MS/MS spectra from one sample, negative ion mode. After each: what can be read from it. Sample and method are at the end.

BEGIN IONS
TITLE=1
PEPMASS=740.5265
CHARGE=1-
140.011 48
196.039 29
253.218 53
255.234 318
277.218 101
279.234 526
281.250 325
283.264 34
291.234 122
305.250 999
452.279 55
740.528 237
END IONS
PE 36:3, C41H76NO8P, [M-H]-; phosphatidylethanolamine by its class-specific fragments. It comes off at 10.4 min. Collision energy 25.
Peaks: 253.218 = C16H29O2-; 255.234 = C16H31O2-; 277.218 = C18H29O2-; 279.234 = C18H31O2-; 281.250 = C18H33O2-; 291.234 = C19H31O2-; 305.250 = C20H33O2-; 452.279 = C21H43NO7P-; 740.528 = C41H75NO8P- precursor

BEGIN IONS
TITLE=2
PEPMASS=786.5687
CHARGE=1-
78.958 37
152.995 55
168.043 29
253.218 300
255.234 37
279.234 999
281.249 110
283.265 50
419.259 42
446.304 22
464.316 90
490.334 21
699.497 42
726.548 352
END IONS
Ion C43H81NO9P-, likely [M+HCOO]- of C42H80NO7P; structure open. Likely class: Glycerophospholipids. Confidence 0.96. It comes off at 10.5 min. Collision energy 25.
Peaks: 253.218 = C16H29O2-; 279.234 = C18H31O2-; 281.249 = C18H33O2-; 283.265 = C18H35O2-; 419.259 = C21H40O6P-; 464.316 = C23H47NO6P-; 726.548 = C41H77NO7P- loss of C2H4O2

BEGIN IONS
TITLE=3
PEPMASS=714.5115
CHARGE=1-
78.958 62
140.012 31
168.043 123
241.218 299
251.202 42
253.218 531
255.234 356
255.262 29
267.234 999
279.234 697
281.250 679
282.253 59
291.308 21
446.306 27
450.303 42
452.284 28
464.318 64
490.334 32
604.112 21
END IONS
Level 3: PE 34:2 | C39H74NO8P | [M-H]-. It comes off at 10.5 min. Collision energy 25.
Peaks: 168.043 = C4H11NO4P-; 241.218 = C15H29O2-; 251.202 = C16H27O2-; 253.218 = C16H29O2-; 255.234 = C16H31O2-; 267.234 = C17H31O2-; 279.234 = C18H31O2-; 281.250 = C18H33O2-

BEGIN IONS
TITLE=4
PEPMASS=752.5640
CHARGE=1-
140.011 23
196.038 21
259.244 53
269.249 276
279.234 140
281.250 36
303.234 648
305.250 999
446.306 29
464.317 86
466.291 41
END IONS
Ion C43H79NO7P-, likely [M-H]- of C43H80NO7P; structure open. Likely class: Glycerophospholipids. Confidence 0.94. It comes off at 10.5 min. Collision energy 25.
Peaks: 259.244 = C19H31-; 269.249 = C17H33O2-; 279.234 = C18H31O2-; 303.234 = C20H31O2-; 305.250 = C20H33O2-; 464.317 = C23H47NO6P-

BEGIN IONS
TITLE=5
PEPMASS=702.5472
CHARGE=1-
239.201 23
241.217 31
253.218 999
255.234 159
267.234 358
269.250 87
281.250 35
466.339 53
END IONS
[M-H]- of PC O-31:1, C39H78NO7P. Confidence 0.95. It comes off at 10.5 min. Collision energy 25.
Peaks: 253.218 = C16H29O2-; 255.234 = C16H31O2-; 267.234 = C17H31O2-; 269.250 = C17H33O2-

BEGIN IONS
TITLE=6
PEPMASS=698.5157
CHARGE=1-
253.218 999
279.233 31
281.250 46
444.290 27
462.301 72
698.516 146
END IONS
[M-H]- of PE O-34:3, C39H74NO7P. Confidence 0.99. It comes off at 10.5 min. Collision energy 25.
Peaks: 253.218 = C16H29O2-; 281.250 = C18H33O2-; 462.301 = C23H45NO6P-; 698.516 = C39H73NO7P- precursor

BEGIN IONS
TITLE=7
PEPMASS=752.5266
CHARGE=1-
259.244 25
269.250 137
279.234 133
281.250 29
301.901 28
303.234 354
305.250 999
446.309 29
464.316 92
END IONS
phosphatidylethanolamine; PE 17:0_20:4; C42H76NO8P; [M-H]-. It comes off at 10.5 min. Collision energy 25.
Peaks: 269.250 = C17H33O2-; 279.234 = C18H31O2-; 303.234 = C20H31O2-; 305.250 = C20H33O2-; 464.316 = C23H47NO6P-

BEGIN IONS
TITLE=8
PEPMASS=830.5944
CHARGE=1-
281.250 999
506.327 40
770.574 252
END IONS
phosphatidylcholine; PC 18:1_18:1; C44H84NO8P; [M+HCOO]-. It comes off at 10.5 min. Collision energy 25.
Peaks: 281.250 = C18H33O2-; 506.327 = C25H49NO7P-; 770.574 = C43H81NO8P- loss of C2H4O2

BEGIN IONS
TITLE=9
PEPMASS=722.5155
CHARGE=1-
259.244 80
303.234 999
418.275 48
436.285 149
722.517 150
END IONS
The ion is C41H73NO7P-. Likely class: Glycerophospholipids. Confidence 1.00. It comes off at 10.5 min. Collision energy 25.
Peaks: 259.244 = C19H31-; 303.234 = C20H31O2-; 418.275 = C21H41NO5P-; 436.285 = C21H43NO6P-; 722.517 = C41H73NO7P- precursor

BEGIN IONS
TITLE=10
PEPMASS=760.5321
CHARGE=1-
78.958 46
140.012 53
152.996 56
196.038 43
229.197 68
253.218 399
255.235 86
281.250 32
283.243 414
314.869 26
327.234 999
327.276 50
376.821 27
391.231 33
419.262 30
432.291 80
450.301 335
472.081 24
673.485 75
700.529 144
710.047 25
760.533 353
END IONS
Ion C44H75NO7P-, likely [M-H]- of C44H76NO7P; structure open. Likely class: Glycerophospholipids. Confidence 0.96. It comes off at 10.5 min. Collision energy 25.
Peaks: 140.012 = C2H7NO4P-; 152.996 = C3H6O5P-; 196.038 = C5H11NO5P-; 229.197 = C17H25-; 253.218 = C16H29O2-; 255.235 = C16H31O2-; 283.243 = C21H31-; 327.234 = C22H31O2-; 760.533 = C44H75NO7P- precursor

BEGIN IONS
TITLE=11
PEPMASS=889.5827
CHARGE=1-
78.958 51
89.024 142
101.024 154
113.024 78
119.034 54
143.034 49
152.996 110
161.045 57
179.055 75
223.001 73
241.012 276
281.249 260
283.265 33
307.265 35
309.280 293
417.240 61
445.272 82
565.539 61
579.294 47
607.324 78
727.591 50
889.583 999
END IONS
PI 18:1_20:1, C47H87O13P, [M-H]-; phosphatidylinositol by its class-specific fragments. Double-bond positions are not determined. It comes off at 10.5 min. Collision energy 25.
Peaks: 113.024 = C5H5O3-; 152.996 = C3H6O5P-; 241.012 = C6H10O8P-; 281.249 = C18H33O2-; 283.265 = C18H35O2-; 307.265 = C20H35O2-; 309.280 = C20H37O2-; 579.294 = C27H48O11P-; 727.591 = C46H79O6- loss of CH7O7P; 889.583 = C47H86O13P- precursor

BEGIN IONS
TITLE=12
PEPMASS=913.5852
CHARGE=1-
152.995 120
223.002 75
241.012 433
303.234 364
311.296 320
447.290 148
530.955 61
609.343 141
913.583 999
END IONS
Head-group and chain ions give phosphatidylinositol: PI 20:0_20:4, C49H87O13P, [M-H]-. It comes off at 10.5 min. Collision energy 25.
Peaks: 152.995 = C3H6O5P-; 223.002 = C6H8O7P-; 241.012 = C6H10O8P-; 303.234 = C20H31O2-; 311.296 = C20H39O2-; 447.290 = C23H44O6P-; 609.343 = C29H54O11P-; 913.583 = C49H86O13P- precursor

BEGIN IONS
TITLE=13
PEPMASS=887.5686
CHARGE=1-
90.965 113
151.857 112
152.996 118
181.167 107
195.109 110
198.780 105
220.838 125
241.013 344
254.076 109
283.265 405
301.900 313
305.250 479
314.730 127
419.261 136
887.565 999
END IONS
Lipid: PI 18:0_20:3 (C47H85O13P, [M-H]-). It comes off at 10.5 min. Collision energy 25.
Peaks: 152.996 = C3H6O5P-; 241.013 = C6H10O8P-; 283.265 = C18H35O2-; 305.250 = C20H33O2-; 419.261 = C28H35O3-; 887.565 = C47H84O13P- precursor

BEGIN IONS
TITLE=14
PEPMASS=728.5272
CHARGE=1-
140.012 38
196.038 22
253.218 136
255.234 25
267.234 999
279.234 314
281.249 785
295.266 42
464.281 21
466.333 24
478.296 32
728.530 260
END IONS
Head-group and chain ions give phosphatidylethanolamine: PE 17:1_18:1, C40H76NO8P, [M-H]-. It comes off at 10.5 min. Collision energy 25.
Peaks: 253.218 = C16H29O2-; 267.234 = C17H31O2-; 279.234 = C18H31O2-; 281.249 = C18H33O2-; 728.530 = C40H75NO8P- precursor

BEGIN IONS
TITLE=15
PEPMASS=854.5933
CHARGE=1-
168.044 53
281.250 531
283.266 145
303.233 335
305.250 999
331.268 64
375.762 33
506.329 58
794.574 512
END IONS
Level 3: PC 18:1_20:3 | C46H84NO8P | [M+HCOO]-. It comes off at 10.5 min. Collision energy 25.
Peaks: 168.044 = C4H11NO4P-; 281.250 = C18H33O2-; 283.266 = C18H35O2-; 303.233 = C20H31O2-; 305.250 = C20H33O2-; 794.574 = C45H81NO8P- loss of C2H4O2

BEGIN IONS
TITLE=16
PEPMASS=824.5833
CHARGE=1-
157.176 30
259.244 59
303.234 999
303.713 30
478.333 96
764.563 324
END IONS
Ion C46H83NO9P-, likely [M+HCOO]- of C45H82NO7P; structure open. Likely class: Glycerophospholipids. Confidence 0.96. It comes off at 10.5 min. Collision energy 25.
Peaks: 259.244 = C19H31-; 303.234 = C20H31O2-; 478.333 = C24H49NO6P-; 764.563 = C44H79NO7P- loss of C2H4O2

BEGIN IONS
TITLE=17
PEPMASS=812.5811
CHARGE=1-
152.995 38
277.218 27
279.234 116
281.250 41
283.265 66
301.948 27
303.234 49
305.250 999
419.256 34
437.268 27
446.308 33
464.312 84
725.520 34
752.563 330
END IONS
Ion C45H83NO9P-, likely [M+HCOO]- of C44H82NO7P; structure open. Likely class: Glycerophospholipids. Confidence 0.97. It comes off at 10.5 min. Collision energy 25.
Peaks: 279.234 = C18H31O2-; 281.250 = C18H33O2-; 283.265 = C18H35O2-; 303.234 = C20H31O2-; 305.250 = C20H33O2-; 752.563 = C43H79NO7P- loss of C2H4O2

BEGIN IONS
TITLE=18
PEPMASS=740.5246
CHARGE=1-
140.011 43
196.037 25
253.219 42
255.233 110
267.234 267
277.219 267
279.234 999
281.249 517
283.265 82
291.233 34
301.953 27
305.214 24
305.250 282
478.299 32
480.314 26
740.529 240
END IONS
Lipid: PE 18:1_18:2 (C41H76NO8P, [M-H]-). It comes off at 10.5 min. Collision energy 25.
Peaks: 253.219 = C16H29O2-; 255.233 = C16H31O2-; 267.234 = C17H31O2-; 277.219 = C18H29O2-; 279.234 = C18H31O2-; 281.249 = C18H33O2-; 283.265 = C18H35O2-; 305.250 = C20H33O2-; 740.529 = C41H75NO8P- precursor

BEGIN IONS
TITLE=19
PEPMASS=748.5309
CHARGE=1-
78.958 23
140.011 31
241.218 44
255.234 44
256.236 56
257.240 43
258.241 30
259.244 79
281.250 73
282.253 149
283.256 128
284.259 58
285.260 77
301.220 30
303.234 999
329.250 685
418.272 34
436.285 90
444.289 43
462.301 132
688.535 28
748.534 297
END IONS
Ion C43H75NO7P-, likely [M-H]- of C43H76NO7P; structure open. Likely class: Glycerophospholipids. Confidence 0.99. It comes off at 10.6 min. Collision energy 25.
Peaks: 241.218 = C15H29O2-; 255.234 = C16H31O2-; 259.244 = C19H31-; 281.250 = C18H33O2-; 285.260 = C21H33-; 303.234 = C20H31O2-; 329.250 = C22H33O2-; 436.285 = C21H43NO6P-; 444.289 = C23H43NO5P-; 462.301 = C23H45NO6P-; 748.534 = C43H75NO7P- precursor

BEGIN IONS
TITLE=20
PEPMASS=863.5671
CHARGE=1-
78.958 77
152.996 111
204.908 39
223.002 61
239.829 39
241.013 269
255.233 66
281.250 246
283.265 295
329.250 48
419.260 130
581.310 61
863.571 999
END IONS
Lipid: PI 18:0_18:1 (C45H85O13P, [M-H]-). It comes off at 10.6 min. Collision energy 25.
Peaks: 152.996 = C3H6O5P-; 223.002 = C6H8O7P-; 241.013 = C6H10O8P-; 255.233 = C16H31O2-; 281.250 = C18H33O2-; 283.265 = C18H35O2-; 329.250 = C22H33O2-; 419.260 = C28H35O3-; 581.310 = C27H50O11P-; 863.571 = C45H84O13P- precursor

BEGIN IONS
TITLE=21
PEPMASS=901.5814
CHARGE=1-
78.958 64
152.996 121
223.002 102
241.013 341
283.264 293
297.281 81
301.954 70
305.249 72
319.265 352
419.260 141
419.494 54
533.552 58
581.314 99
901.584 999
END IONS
[M-H]- of PI 18:0_21:3, C48H87O13P (rule-based lipid annotation). It comes off at 10.6 min. Collision energy 25.
Peaks: 152.996 = C3H6O5P-; 223.002 = C6H8O7P-; 241.013 = C6H10O8P-; 283.264 = C18H35O2-; 297.281 = C19H37O2-; 305.249 = C20H33O2-; 319.265 = C21H35O2-; 419.260 = C28H35O3-; 901.584 = C48H86O13P- precursor

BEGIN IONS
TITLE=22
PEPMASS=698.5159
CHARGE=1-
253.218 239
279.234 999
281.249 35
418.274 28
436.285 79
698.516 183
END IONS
The ion is C39H73NO7P-. Likely class: Glycerophospholipids. Confidence 1.00. It comes off at 10.6 min. Collision energy 25.
Peaks: 253.218 = C16H29O2-; 279.234 = C18H31O2-; 436.285 = C21H43NO6P-; 698.516 = C39H73NO7P- precursor

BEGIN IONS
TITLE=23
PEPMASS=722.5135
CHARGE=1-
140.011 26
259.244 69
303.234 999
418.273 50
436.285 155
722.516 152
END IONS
The ion is C41H73NO7P-. Likely class: Glycerophospholipids. Confidence 1.00. It comes off at 10.6 min. Collision energy 25.
Peaks: 259.244 = C19H31-; 303.234 = C20H31O2-; 418.273 = C21H41NO5P-; 436.285 = C21H43NO6P-; 722.516 = C41H73NO7P- precursor

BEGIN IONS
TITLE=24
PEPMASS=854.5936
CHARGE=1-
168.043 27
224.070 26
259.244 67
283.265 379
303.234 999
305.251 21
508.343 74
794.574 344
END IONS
[M+HCOO]- of PC 18:0_20:4, C46H84NO8P (rule-based lipid annotation). It comes off at 10.6 min. Collision energy 25.
Peaks: 259.244 = C19H31-; 283.265 = C18H35O2-; 303.234 = C20H31O2-; 508.343 = C25H51NO7P-; 794.574 = C45H81NO8P- loss of C2H4O2

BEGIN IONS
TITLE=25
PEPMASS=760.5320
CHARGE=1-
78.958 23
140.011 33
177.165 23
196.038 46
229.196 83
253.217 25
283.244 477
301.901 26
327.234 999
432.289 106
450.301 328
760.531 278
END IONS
Ion C44H75NO7P-, likely [M-H]- of C44H76NO7P; structure open. Likely class: Glycerophospholipids. Confidence 0.97. It comes off at 10.6 min. Collision energy 25.
Peaks: 229.196 = C17H25-; 283.244 = C21H31-; 327.234 = C22H31O2-; 432.289 = C22H43NO5P-; 450.301 = C22H45NO6P-; 760.531 = C44H75NO7P- precursor

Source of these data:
Source: Homo sapiens
Instrument: ABI Sciex 6600 TripleTOF
Genotype: circLARP2 knockout
Material: Cultured cells
Strain: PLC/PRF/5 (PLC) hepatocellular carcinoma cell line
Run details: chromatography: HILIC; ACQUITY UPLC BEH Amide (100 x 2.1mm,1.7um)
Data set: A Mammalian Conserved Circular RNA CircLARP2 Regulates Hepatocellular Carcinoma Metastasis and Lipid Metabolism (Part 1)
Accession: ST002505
